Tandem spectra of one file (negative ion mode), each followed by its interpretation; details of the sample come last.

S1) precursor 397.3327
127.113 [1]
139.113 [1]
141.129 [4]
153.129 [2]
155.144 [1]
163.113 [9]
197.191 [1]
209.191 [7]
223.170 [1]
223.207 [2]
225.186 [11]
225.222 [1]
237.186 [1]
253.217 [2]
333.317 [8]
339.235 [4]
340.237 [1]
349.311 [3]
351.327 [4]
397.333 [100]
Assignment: Composition C24H45O4-; not identified further. Class: Fatty Acyls. Collision energy 27.5.
Assigned peaks: m/z 397.333 precursor; m/z 351.327 C23H43O2- loss of CH2O2; m/z 349.311 C23H41O2- loss of CH4O2; m/z 333.317 C23H41O- loss of CH2O2 + H2O; m/z 253.217 C16H29O2- loss of C8H16O2; m/z 237.186 C15H25O2- loss of C9H20O2; m/z 225.222 C15H29O- loss of C9H16O3; m/z 225.186 C14H25O2- loss of C10H20O2; m/z 223.207 C15H27O- loss of C9H18O3; m/z 223.170 C14H23O2- loss of C10H22O2; m/z 209.191 C14H25O- loss of C10H20O3; m/z 197.191 C13H25O-; m/z 163.113 C11H15O-; m/z 155.144 C10H19O-; m/z 153.129 C10H17O-; m/z 141.129 C9H17O-; m/z 139.113 C9H15O-; m/z 127.113 C8H15O-

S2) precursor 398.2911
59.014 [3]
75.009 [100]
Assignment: Composition C22H40NO5-; not identified further. Class: Piperidines. Collision energy 27.5.
Assigned peaks: m/z 75.009 C2H3O3-

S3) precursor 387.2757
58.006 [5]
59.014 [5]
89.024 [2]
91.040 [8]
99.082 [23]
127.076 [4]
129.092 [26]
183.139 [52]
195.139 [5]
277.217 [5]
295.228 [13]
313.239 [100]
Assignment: Composition C21H39O6-; not identified further. Class: Fatty Acyls. Collision energy 27.5.
Assigned peaks: m/z 313.239 C18H33O4- loss of C3H6O2; m/z 295.228 C18H31O3- loss of C3H8O3; m/z 277.217 C18H29O2- loss of C3H10O4; m/z 195.139 C12H19O2- loss of C9H20O4; m/z 183.139 C11H19O2-; m/z 129.092 C7H13O2-; m/z 127.076 C7H11O2-; m/z 99.082 C6H11O-; m/z 91.040 C3H7O3-; m/z 59.014 C2H3O2-

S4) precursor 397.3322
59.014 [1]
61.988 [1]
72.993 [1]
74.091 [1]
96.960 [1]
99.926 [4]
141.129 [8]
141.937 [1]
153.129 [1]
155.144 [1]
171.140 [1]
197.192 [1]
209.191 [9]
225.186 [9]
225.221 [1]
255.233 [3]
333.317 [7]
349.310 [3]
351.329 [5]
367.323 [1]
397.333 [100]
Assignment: Composition C24H45O4-; not identified further. Collision energy 27.5.
Assigned peaks: m/z 397.333 precursor; m/z 349.310 C23H41O2- loss of CH4O2; m/z 255.233 C16H31O2- loss of C8H14O2; m/z 225.221 C15H29O- loss of C9H16O3; m/z 225.186 C14H25O2- loss of C10H20O2; m/z 209.191 C14H25O- loss of C10H20O3; m/z 155.144 C10H19O-; m/z 153.129 C10H17O-; m/z 141.129 C9H17O-; m/z 72.993 C2HO3-; m/z 59.014 C2H3O2-

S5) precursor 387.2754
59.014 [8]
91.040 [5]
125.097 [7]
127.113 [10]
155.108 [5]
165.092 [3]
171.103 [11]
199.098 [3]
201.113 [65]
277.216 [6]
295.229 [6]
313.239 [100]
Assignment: Composition C21H39O6-; not identified further. Class: Fatty Acyls. Collision energy 27.5.
Assigned peaks: m/z 313.239 C18H33O4- loss of C3H6O2; m/z 277.216 C18H29O2- loss of C3H10O4; m/z 201.113 C10H17O4- loss of C11H22O2; m/z 171.103 C9H15O3-; m/z 155.108 C9H15O2-; m/z 127.113 C8H15O-; m/z 125.097 C8H13O-; m/z 91.040 C3H7O3-; m/z 59.014 C2H3O2-

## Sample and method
Study organism: Triticum aestivum
Acquired on: Q Exactive
Data set: Reference metabolome of Triticum aestivum, several tissues, redundant spectra removed
